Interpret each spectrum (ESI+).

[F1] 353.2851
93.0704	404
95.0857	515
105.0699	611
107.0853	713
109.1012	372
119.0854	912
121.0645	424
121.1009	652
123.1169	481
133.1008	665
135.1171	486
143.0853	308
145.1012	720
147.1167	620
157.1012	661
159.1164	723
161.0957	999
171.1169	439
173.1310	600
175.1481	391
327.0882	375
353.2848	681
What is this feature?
Fragment formulas: 161.0957 C11H13O+, 159.1164 C12H15+, 119.0854 C9H11+. The ion is C25H37O+. Class: Prenol lipids. RT = 354 s

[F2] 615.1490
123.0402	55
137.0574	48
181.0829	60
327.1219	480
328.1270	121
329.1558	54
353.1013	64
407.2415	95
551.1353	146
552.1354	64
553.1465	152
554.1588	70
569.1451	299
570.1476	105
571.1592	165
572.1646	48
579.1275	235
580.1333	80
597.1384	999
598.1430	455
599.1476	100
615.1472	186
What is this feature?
The ion is C33H27O12+. RT = 370 s

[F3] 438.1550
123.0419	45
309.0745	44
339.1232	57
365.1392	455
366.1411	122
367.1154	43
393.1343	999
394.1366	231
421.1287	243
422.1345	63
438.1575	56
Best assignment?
Formula C21H26N3O4P ([M+Na]+), rings plus double bonds: 11. No structure assigned. RT = 372 s

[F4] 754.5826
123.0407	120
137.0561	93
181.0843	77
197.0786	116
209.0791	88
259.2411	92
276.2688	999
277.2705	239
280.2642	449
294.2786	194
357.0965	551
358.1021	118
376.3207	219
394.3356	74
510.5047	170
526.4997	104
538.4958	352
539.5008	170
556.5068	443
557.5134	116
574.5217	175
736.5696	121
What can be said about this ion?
Ion C43H80NO9+, likely [M+H]+ of C43H79NO9; structure open. RT = 447 s

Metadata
Organism: Penicillium janczewskii
Mass spectrometer: impact HD
Preparation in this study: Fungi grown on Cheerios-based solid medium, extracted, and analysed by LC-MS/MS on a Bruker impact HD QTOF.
Material: fungal culture extract
Medium: Cheerios-based medium
Data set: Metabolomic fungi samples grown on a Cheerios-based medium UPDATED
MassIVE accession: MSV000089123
